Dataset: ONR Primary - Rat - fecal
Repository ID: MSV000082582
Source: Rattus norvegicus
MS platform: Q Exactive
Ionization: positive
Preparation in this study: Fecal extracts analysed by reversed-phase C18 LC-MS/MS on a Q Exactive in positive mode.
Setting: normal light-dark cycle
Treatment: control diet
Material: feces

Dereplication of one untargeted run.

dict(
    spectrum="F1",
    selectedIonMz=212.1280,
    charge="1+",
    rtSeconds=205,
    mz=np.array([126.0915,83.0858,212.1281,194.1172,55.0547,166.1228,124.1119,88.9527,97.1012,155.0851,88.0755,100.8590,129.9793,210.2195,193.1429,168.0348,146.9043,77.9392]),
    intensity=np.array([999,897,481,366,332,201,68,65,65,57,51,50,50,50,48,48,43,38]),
    assignment=["C7H12NO+ (loss of C4H6O2)","C6H11+ (loss of C5H7NO3)","precursor","C11H16NO2+ (loss of H2O)","C4H7+ (loss of C7H11NO3)","C10H16NO+ (loss of CH2O2)","C8H14N+ (loss of C3H4O3)","","C7H13+ (loss of C4H5NO3)","","C4H10NO+ (loss of C7H8O2)","","","","","","",""]
)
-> Ion C11H18NO3+, likely [M+H]+ of C11H17NO3; structure open.

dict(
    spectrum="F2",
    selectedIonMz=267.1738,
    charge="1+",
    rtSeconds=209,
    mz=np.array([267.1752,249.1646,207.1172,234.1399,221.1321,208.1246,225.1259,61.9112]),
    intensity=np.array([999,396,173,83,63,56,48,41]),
    assignment=["precursor","C19H21+ (loss of H2O)","C16H15+ (loss of C3H8O)","C18H18+•","C17H17+ (loss of C2H6O)","C16H16+•","",""]
)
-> Ion formula C19H23O+; adduct and structure open.

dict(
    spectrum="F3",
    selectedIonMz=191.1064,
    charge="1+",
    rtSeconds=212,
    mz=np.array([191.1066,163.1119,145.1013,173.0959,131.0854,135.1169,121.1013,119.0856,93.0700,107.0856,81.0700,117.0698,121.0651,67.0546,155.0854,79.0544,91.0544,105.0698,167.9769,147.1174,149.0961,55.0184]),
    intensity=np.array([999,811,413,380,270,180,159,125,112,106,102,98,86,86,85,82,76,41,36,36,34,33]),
    assignment=["precursor","C11H15O+ (loss of CO)","C11H13+ (loss of CH2O2)","C12H13O+ (loss of H2O)","C10H11+ (loss of C2H4O2)","C10H15+ (loss of C2O2)","C9H13+ (loss of C3H2O2)","C9H11+ (loss of C3H4O2)","C7H9+ (loss of C5H6O2)","C8H11+ (loss of C4H4O2)","C6H9+ (loss of C6H6O2)","C9H9+ (loss of C3H6O2)","C8H9O+ (loss of C4H6O)","C5H7+ (loss of C7H8O2)","C12H11+ (loss of 2 H2O)","C6H7+ (loss of C6H8O2)","C7H7+ (loss of C5H8O2)","C8H9+ (loss of C4H6O2)","","C11H15+ (loss of CO2)","C10H13O+ (loss of C2H2O)","C3H3O+ (loss of C9H12O)"]
)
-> Ion formula C12H15O2+; adduct and structure open.

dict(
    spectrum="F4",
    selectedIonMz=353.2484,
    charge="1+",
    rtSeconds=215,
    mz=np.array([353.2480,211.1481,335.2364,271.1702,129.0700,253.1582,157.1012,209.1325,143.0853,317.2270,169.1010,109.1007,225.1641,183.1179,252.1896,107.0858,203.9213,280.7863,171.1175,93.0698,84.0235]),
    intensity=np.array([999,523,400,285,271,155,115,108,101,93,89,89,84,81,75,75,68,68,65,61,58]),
    assignment=["precursor","C16H19+ (loss of C8H14O2)","C24H31O+ (loss of H2O)","C18H23O2+ (loss of C6H10)","C10H9+","C18H21O+ (loss of C6H12O)","C12H13+ (loss of C12H20O2)","C16H17+ (loss of C8H16O2)","C11H11+","C24H29+ (loss of 2 H2O)","C13H13+ (loss of C11H20O2)","C8H13+","C17H21+ (loss of C7H12O2)","","","C8H11+","","","C13H15+ (loss of C11H18O2)","C7H9+",""]
)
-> Ion formula C24H33O2+; adduct and structure open. Likely class: Steroids and steroid derivatives.
Ranked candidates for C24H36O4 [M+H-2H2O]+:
CC(CCC(=O)O)C1CCC2=C3CCC4CC(O)CCC4(C)C3=CC(O)C21C (in silico) 6%
CC(C=CC(=O)O)C1CCC2C3C(=O)CC4CC(O)CCC4(C)C3CCC12C 4%
other 90%

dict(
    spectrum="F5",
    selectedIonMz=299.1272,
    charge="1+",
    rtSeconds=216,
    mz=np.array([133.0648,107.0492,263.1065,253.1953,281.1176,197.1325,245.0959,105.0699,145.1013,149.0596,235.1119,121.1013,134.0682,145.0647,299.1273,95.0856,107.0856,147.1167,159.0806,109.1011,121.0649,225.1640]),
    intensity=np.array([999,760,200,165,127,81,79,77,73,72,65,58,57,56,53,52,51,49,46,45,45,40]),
    assignment=["C9H9O+ (loss of C9H10O3)","C7H7O+ (loss of C11H12O3)","C18H15O2+ (loss of 2 H2O)","","C18H17O3+ (loss of H2O)","","C18H13O+ (loss of 3 H2O)","C8H9+ (loss of C10H10O4)","","C9H9O2+ (loss of C9H10O2)","C17H15O+ (loss of CH2O2 + H2O)","","","C10H9O+ (loss of C8H10O3)","precursor","","","","C11H11O+ (loss of C7H8O3)","","C8H9O+ (loss of C10H10O3)",""]
)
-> Level 3: C18H18O4 | [M+H]+ | Enterolactone or isomer | O=C1OCC(Cc2cccc(O)c2)C1Cc1cccc(O)c1. Class: Lignans, neolignans and related compounds > Furanoid lignans.

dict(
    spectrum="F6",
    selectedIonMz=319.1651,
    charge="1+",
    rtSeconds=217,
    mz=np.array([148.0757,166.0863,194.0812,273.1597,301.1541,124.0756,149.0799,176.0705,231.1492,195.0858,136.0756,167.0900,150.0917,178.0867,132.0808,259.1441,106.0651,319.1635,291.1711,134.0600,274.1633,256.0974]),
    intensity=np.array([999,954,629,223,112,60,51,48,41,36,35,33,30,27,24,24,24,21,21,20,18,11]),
    assignment=["C9H10NO+ (loss of C8H13NO3)","C9H12NO2+ (loss of C8H11NO2)","C10H12NO3+ (loss of C7H11NO)","C16H21N2O2+ (loss of CH2O2)","C17H21N2O3+ (loss of H2O)","C7H10NO+ (loss of C10H13NO3)","","C10H10NO2+ (loss of C7H13NO2)","C14H19N2O+ (loss of C3H4O3)","","","","","","","","","precursor","","","",""]
)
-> Ion C17H23N2O4+, likely [M+H]+ of C17H22N2O4; structure open.

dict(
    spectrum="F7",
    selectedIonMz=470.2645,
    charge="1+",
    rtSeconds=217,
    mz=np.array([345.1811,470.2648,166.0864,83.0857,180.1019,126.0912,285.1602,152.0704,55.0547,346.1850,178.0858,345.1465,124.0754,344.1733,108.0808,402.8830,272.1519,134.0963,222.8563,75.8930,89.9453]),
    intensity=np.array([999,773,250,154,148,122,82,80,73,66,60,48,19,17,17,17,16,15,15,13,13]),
    assignment=["C19H25N2O4+ (loss of C7H11NO)","precursor","C9H12NO2+","C6H11+","C10H14NO2+","C7H12NO+","C17H21N2O2+ (loss of C9H15NO3)","C8H10NO2+","C4H7+","","C10H12NO2+","","","","","","","","","",""]
)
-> Ion formula C26H36N3O5+; adduct and structure open. Possibly formed in the source.

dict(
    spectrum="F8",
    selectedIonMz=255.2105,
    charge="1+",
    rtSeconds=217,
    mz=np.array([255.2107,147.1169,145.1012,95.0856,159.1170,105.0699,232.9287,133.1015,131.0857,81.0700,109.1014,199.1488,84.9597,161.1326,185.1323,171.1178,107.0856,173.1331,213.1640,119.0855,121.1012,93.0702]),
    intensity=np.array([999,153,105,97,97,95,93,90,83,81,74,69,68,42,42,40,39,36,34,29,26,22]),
    assignment=["precursor","C11H15+ (loss of C8H12)","C11H13+ (loss of C8H14)","C7H11+ (loss of C12H16)","C12H15+ (loss of C7H12)","C8H9+ (loss of C11H18)","","C10H13+ (loss of C9H14)","C10H11+ (loss of C9H16)","C6H9+ (loss of C13H18)","C8H13+ (loss of C11H14)","C15H19+ (loss of C4H8)","","C12H17+ (loss of C7H10)","C14H17+ (loss of C5H10)","C13H15+ (loss of C6H12)","C8H11+ (loss of C11H16)","C13H17+ (loss of C6H10)","C16H21+ (loss of C3H6)","C9H11+ (loss of C10H16)","C9H13+ (loss of C10H14)","C7H9+ (loss of C12H18)"]
)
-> Ion formula C19H27+; adduct and structure open. Likely class: Steroids and steroid derivatives.

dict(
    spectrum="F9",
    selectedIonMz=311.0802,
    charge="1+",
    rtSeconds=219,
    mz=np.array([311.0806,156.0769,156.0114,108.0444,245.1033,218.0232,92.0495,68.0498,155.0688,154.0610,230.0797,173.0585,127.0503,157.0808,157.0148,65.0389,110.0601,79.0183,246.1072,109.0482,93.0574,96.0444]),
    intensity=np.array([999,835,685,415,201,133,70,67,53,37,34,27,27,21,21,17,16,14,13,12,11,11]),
    assignment=["precursor","C6H10N3O2+ (loss of C6H5NO2S)","C6H6NO2S+ (loss of C6H9N3O2)","C6H6NO+","C12H13N4O2+ (loss of H2O2S)","C6H8N3O4S+ (loss of C6H7N)","C6H6N+","","","C6H8N3O2+ (loss of C6H7NO2S)","","","C5H7N2O2+ (loss of C7H8N2O2S)","","","C5H5+","C6H8NO+","","","","",""]
)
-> Neutral formula C12H14N4O4S ([M+H]+); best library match Sulfadimethoxine, SMILES COc1cc(NS(=O)(=O)c2ccc(N)cc2)nc(OC)n1. The isomer Sulfadoxine (COc1ncnc(NS(=O)(=O)c2ccc(N)cc2)c1OC) fits about as well. Class: Benzenoids > Benzene and substituted derivatives.

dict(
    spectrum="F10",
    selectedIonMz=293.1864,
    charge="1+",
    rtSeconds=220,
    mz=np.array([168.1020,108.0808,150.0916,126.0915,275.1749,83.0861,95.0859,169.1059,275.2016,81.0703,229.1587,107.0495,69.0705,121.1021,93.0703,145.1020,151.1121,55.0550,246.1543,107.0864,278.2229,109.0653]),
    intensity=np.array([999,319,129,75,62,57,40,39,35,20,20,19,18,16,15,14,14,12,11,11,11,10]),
    assignment=["C9H14NO2+ (loss of C7H11NO)","C7H10N+ (loss of C9H15NO3)","C9H12NO+ (loss of C7H13NO2)","C7H12NO+ (loss of C9H13NO2)","C16H23N2O2+ (loss of H2O)","C6H11+","C7H11+ (loss of C9H14N2O3)","","","","","","","","","","","","","","",""]
)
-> Ion formula C16H25N2O3+; adduct and structure open.

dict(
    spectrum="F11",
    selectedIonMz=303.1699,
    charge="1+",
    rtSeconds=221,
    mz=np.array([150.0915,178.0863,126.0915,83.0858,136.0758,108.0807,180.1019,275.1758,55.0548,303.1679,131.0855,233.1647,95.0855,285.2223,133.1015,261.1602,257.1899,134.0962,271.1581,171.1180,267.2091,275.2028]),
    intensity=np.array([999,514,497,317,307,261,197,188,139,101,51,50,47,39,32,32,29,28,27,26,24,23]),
    assignment=["C9H12NO+ (loss of C8H11NO2)","C10H12NO2+ (loss of C7H11NO)","C7H12NO+ (loss of C10H11NO2)","C6H11+","C8H10NO+ (loss of C9H13NO2)","C7H10N+ (loss of C10H13NO3)","C10H14NO2+ (loss of C7H9NO)","C16H23N2O2+ (loss of CO)","C4H7+","precursor","C10H11+ (loss of C7H12N2O3)","C14H21N2O+ (loss of C3H2O2)","C7H11+","","","","","","","","",""]
)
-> Ion formula C17H23N2O3+; adduct and structure open.

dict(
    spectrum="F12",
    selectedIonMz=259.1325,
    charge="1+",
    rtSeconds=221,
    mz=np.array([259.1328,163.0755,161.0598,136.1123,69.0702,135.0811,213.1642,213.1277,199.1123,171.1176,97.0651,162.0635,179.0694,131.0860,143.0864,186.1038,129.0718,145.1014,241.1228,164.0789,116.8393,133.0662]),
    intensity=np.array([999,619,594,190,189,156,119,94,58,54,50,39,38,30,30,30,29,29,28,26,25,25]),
    assignment=["precursor","C10H11O2+ (loss of C6H8O)","C10H9O2+ (loss of C6H10O)","","C5H9+ (loss of C11H10O3)","C9H11O+ (loss of C7H8O2)","","C15H17O+ (loss of CH2O2)","C14H15O+ (loss of C2H4O2)","C13H15+ (loss of C3H4O3)","C6H9O+ (loss of C10H10O2)","","C10H11O3+ (loss of C6H8)","C10H11+ (loss of C6H8O3)","C11H11+ (loss of C5H8O3)","","","C11H13+ (loss of C5H6O3)","C16H17O2+ (loss of H2O)","","",""]
)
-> Ion formula C16H19O3+; adduct and structure open.

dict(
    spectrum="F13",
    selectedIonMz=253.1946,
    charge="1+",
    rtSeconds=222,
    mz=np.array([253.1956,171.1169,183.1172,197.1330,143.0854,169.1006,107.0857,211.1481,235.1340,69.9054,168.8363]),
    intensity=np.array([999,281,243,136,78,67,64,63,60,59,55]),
    assignment=["precursor","C13H15+ (loss of C6H10)","C14H15+ (loss of C5H10)","C15H17+ (loss of C4H8)","C11H11+ (loss of C8H14)","C13H13+ (loss of C6H12)","C8H11+ (loss of C11H14)","C16H19+ (loss of C3H6)","","",""]
)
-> Ion formula C19H25+; adduct and structure open.

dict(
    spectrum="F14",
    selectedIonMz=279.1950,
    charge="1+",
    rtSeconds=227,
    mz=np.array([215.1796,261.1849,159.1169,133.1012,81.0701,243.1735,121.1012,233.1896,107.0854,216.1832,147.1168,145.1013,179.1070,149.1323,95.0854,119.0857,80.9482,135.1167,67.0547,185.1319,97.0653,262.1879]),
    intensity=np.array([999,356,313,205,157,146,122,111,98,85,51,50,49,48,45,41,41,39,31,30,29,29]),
    assignment=["C16H23+ (loss of CH2O2 + H2O)","C17H25O2+ (loss of H2O)","C12H15+ (loss of C5H12O3)","C10H13+ (loss of C7H14O3)","C6H9+ (loss of C11H18O3)","C17H23O+ (loss of 2 H2O)","C9H13+ (loss of C8H14O3)","C16H25O+ (loss of CH2O2)","C8H11+ (loss of C9H16O3)","","C11H15+ (loss of C6H12O3)","C11H13+ (loss of C6H14O3)","C11H15O2+ (loss of C6H12O)","C11H17+ (loss of C6H10O3)","C7H11+ (loss of C10H16O3)","C9H11+ (loss of C8H16O3)","","","","","",""]
)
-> Ion C17H27O3+, likely [M+H]+ of C17H26O3; structure open.

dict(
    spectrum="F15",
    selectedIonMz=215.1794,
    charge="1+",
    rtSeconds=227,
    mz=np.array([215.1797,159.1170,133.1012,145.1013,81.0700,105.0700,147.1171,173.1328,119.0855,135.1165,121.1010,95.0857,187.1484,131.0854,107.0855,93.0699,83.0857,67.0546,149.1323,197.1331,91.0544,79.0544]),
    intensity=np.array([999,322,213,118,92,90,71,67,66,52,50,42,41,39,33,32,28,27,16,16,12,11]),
    assignment=["precursor","C12H15+ (loss of C4H8)","C10H13+ (loss of C6H10)","C11H13+ (loss of C5H10)","C6H9+ (loss of C10H14)","C8H9+ (loss of C8H14)","C11H15+ (loss of C5H8)","C13H17+ (loss of C3H6)","C9H11+ (loss of C7H12)","C10H15+ (loss of C6H8)","C9H13+ (loss of C7H10)","C7H11+ (loss of C9H12)","C14H19+ (loss of C2H4)","C10H11+ (loss of C6H12)","C8H11+ (loss of C8H12)","C7H9+ (loss of C9H14)","C6H11+ (loss of C10H12)","C5H7+ (loss of C11H16)","C11H17+ (loss of C5H6)","","",""]
)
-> Ion formula C16H23+; adduct and structure open.

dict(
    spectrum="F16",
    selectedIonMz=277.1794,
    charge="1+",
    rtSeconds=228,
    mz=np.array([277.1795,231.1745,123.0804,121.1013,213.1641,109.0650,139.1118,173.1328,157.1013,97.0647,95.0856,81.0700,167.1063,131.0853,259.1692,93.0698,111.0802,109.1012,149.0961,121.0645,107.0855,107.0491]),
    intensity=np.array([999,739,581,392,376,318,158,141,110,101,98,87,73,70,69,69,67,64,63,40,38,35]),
    assignment=["precursor","C16H23O+ (loss of CH2O2)","C8H11O+ (loss of C9H14O2)","C9H13+ (loss of C8H12O3)","C16H21+ (loss of CH2O2 + H2O)","C7H9O+ (loss of C10H16O2)","C9H15O+ (loss of C8H10O2)","C13H17+ (loss of C4H8O3)","C12H13+ (loss of C5H12O3)","C6H9O+ (loss of C11H16O2)","C7H11+ (loss of C10H14O3)","C6H9+ (loss of C11H16O3)","C10H15O2+ (loss of C7H10O)","C10H11+ (loss of C7H14O3)","C17H23O2+ (loss of H2O)","C7H9+ (loss of C10H16O3)","C7H11O+ (loss of C10H14O2)","C8H13+ (loss of C9H12O3)","C10H13O+ (loss of C7H12O2)","C8H9O+ (loss of C9H16O2)","C8H11+ (loss of C9H14O3)","C7H7O+ (loss of C10H18O2)"]
)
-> Ion C17H25O3+, likely [M+H]+ of C17H24O3; structure open.
Ranked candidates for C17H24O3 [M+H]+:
13-Keto-8(14)-Podocarpen-18-oic acid, CC1(C(=O)O)CCCC2(C)C3CCC(=O)C=C3CCC12 36%
CC1(C(=O)O)CCC2C(CCC3=CC(=O)CCC32C)C1 4%
CC(C)=C1CC(C)(C(=O)O)C23CCCC12CC(=O)CC3 3%
other 57%

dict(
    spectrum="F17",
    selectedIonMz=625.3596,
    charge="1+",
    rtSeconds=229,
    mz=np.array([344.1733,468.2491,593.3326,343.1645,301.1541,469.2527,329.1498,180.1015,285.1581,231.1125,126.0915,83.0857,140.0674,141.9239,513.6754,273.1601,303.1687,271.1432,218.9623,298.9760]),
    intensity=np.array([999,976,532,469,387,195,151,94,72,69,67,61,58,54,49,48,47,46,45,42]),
    assignment=["C19H24N2O4+•","C26H34N3O5+ (loss of C8H15NO2)","C33H45N4O6+ (loss of CH4O)","C19H23N2O4+","C17H21N2O3+","","C18H21N2O4+","C10H14NO2+","","C13H15N2O2+","C7H12NO+","C6H11+","","","","C16H21N2O2+","","C16H19N2O2+","",""]
)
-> Ion C34H49N4O7+, likely [M+H]+ of C34H48N4O7; structure open. Likely class: Tetrapyrroles and derivatives.

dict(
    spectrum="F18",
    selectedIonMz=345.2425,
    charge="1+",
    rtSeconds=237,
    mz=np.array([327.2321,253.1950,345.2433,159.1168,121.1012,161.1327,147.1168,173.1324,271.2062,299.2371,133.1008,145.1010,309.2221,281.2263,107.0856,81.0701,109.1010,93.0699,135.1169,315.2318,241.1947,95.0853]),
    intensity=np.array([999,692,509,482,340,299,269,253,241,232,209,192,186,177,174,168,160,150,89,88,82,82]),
    assignment=["C22H31O2+ (loss of H2O)","C19H25+ (loss of C3H8O3)","precursor","C12H15+ (loss of C10H18O3)","C9H13+","C12H17+ (loss of C10H16O3)","C11H15+ (loss of C11H18O3)","C13H17+ (loss of C9H16O3)","C19H27O+ (loss of C3H6O2)","C21H31O+ (loss of CH2O2)","C10H13+","C11H13+","C22H29O+ (loss of 2 H2O)","C21H29+ (loss of CH2O2 + H2O)","C8H11+","C6H9+","C8H13+","C7H9+","C10H15+","C21H31O2+ (loss of CH2O)","C18H25+ (loss of C4H8O3)","C7H11+"]
)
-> Level 3: related to the [M+H-H2O]+ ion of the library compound, CC1(C(=O)O)CCCC2(C)C1CCC13CC(CCC21)C1(CO)OC31, with +C2H4 (+28.0313 Da). That gives C22H33O3+. Treat the relationship as a lead only.

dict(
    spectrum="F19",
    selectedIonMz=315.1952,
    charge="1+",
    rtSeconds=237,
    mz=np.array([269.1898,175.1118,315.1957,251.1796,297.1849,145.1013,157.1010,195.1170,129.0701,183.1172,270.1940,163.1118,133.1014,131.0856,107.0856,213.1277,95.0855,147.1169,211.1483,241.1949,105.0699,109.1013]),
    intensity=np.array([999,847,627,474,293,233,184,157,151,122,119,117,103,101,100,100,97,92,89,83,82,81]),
    assignment=["C19H25O+ (loss of CH2O2)","C12H15O+ (loss of C8H12O2)","precursor","C19H23+ (loss of CH2O2 + H2O)","C20H25O2+ (loss of H2O)","C11H13+ (loss of C9H14O3)","C12H13+ (loss of C8H14O3)","C15H15+ (loss of C5H12O3)","C10H9+ (loss of C10H18O3)","C14H15+ (loss of C6H12O3)","","C11H15O+ (loss of C9H12O2)","C10H13+ (loss of C10H14O3)","C10H11+ (loss of C10H16O3)","C8H11+","C15H17O+ (loss of C5H10O2)","C7H11+","C11H15+ (loss of C9H12O3)","C16H19+ (loss of C4H8O3)","C18H25+ (loss of C2H2O3)","C8H9+","C8H13+"]
)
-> Ion formula C20H27O3+; adduct and structure open.

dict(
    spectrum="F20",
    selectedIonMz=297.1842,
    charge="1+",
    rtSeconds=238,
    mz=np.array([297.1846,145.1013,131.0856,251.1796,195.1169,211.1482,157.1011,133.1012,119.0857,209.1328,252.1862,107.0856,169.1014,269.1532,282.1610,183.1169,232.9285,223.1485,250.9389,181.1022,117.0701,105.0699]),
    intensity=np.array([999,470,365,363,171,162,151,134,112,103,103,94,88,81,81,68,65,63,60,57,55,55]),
    assignment=["precursor","C11H13+ (loss of C9H12O2)","C10H11+ (loss of C10H14O2)","C19H23+ (loss of CH2O2)","C15H15+ (loss of C5H10O2)","C16H19+ (loss of C4H6O2)","C12H13+ (loss of C8H12O2)","C10H13+ (loss of C10H12O2)","C9H11+ (loss of C11H14O2)","C16H17+ (loss of C4H8O2)","C19H24+•","C8H11+ (loss of C12H14O2)","C13H13+ (loss of C7H12O2)","C18H21O2+ (loss of C2H4)","C19H22O2+•","C14H15+ (loss of C6H10O2)","","C17H19+ (loss of C3H6O2)","","C14H13+ (loss of C6H12O2)","C9H9+ (loss of C11H16O2)","C8H9+ (loss of C12H16O2)"]
)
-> Ion formula C20H25O2+; adduct and structure open. Likely class: Prenol lipids.

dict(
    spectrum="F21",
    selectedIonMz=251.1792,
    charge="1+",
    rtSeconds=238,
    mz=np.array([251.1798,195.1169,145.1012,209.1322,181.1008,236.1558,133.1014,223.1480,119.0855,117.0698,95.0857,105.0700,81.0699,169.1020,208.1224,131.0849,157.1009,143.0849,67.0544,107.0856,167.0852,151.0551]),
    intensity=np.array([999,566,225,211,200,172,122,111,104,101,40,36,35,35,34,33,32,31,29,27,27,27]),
    assignment=["precursor","C15H15+ (loss of C4H8)","C11H13+ (loss of C8H10)","C16H17+ (loss of C3H6)","C14H13+ (loss of C5H10)","C18H20+•","C10H13+ (loss of C9H10)","C17H19+ (loss of C2H4)","C9H11+ (loss of C10H12)","C9H9+ (loss of C10H14)","C7H11+ (loss of C12H12)","C8H9+ (loss of C11H14)","C6H9+ (loss of C13H14)","C13H13+ (loss of C6H10)","","C10H11+ (loss of C9H12)","C12H13+ (loss of C7H10)","C11H11+ (loss of C8H12)","C5H7+ (loss of C14H16)","C8H11+ (loss of C11H12)","C13H11+ (loss of C6H12)","C12H7+ (loss of C7H16)"]
)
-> Ion formula C19H23+; adduct and structure open.

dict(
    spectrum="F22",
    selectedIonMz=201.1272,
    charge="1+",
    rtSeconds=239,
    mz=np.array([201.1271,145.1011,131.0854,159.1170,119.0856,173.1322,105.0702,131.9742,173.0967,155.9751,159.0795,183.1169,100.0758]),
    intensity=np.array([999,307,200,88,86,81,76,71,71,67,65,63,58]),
    assignment=["precursor","C11H13+ (loss of C3H4O)","C10H11+ (loss of C4H6O)","C12H15+ (loss of C2H2O)","C9H11+ (loss of C5H6O)","C13H17+ (loss of CO)","C8H9+ (loss of C6H8O)","","C12H13O+ (loss of C2H4)","","C11H11O+ (loss of C3H6)","C14H15+ (loss of H2O)",""]
)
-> Ion formula C14H17O+; adduct and structure open.

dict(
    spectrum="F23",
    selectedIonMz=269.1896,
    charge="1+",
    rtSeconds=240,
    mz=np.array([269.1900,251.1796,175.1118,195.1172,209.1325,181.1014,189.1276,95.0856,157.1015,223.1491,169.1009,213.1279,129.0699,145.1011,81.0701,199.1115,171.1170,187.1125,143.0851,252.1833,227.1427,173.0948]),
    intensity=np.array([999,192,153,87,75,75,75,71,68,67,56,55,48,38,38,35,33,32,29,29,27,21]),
    assignment=["precursor","C19H23+ (loss of H2O)","C12H15O+ (loss of C7H10)","C15H15+ (loss of C4H10O)","C16H17+ (loss of C3H8O)","C14H13+ (loss of C5H12O)","C13H17O+ (loss of C6H8)","C7H11+ (loss of C12H14O)","C12H13+ (loss of C7H12O)","C17H19+ (loss of C2H6O)","C13H13+ (loss of C6H12O)","C15H17O+ (loss of C4H8)","C10H9+ (loss of C9H16O)","C11H13+ (loss of C8H12O)","C6H9+ (loss of C13H16O)","C14H15O+ (loss of C5H10)","C13H15+ (loss of C6H10O)","C13H15O+ (loss of C6H10)","C11H11+ (loss of C8H14O)","","C16H19O+ (loss of C3H6)",""]
)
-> Ion formula C19H25O+; adduct and structure open.

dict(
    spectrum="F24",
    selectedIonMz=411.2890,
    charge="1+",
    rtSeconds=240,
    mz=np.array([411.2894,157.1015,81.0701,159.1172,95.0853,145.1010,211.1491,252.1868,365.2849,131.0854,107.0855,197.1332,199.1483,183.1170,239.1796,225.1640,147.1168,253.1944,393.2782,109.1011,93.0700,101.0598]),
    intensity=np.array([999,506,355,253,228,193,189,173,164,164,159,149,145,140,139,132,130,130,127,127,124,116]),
    assignment=["precursor","C12H13+","C6H9+","C12H15+","C7H11+","C11H13+","C16H19+","","","C10H11+","C8H11+","C15H17+","C15H19+","C14H15+","C18H23+ (loss of C9H16O3)","C17H21+ (loss of C10H18O3)","C11H15+","C19H25+ (loss of C8H14O3)","C27H37O2+ (loss of H2O)","C8H13+","C7H9+",""]
)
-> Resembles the [M+H-H2O]+ spectrum of Iloprost (CC#CCC(C)C(O)C=CC1C(O)CC2CC(=CCCCC(=O)O)CC21, m/z 343.2268); the precursor differs by +C5H8. Ion formula C27H39O3+. Treat the relationship as a lead only.

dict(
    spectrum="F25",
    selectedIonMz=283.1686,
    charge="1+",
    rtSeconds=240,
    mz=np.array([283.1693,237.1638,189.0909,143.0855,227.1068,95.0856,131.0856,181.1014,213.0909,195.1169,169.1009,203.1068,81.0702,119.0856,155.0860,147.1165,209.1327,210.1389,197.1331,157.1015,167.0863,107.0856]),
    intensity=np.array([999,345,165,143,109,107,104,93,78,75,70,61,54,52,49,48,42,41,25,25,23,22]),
    assignment=["precursor","C18H21+ (loss of CH2O2)","C12H13O2+ (loss of C7H10)","C11H11+ (loss of C8H12O2)","C15H15O2+ (loss of C4H8)","C7H11+ (loss of C12H12O2)","C10H11+ (loss of C9H12O2)","C14H13+ (loss of C5H10O2)","C14H13O2+ (loss of C5H10)","C15H15+ (loss of C4H8O2)","C13H13+ (loss of C6H10O2)","C13H15O2+ (loss of C6H8)","C6H9+","C9H11+ (loss of C10H12O2)","C12H11+ (loss of C7H12O2)","C11H15+ (loss of C8H8O2)","C16H17+ (loss of C3H6O2)","","C15H17+ (loss of C4H6O2)","C12H13+ (loss of C7H10O2)","C13H11+ (loss of C6H12O2)","C8H11+ (loss of C11H12O2)"]
)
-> Ion formula C19H23O2+; adduct and structure open.
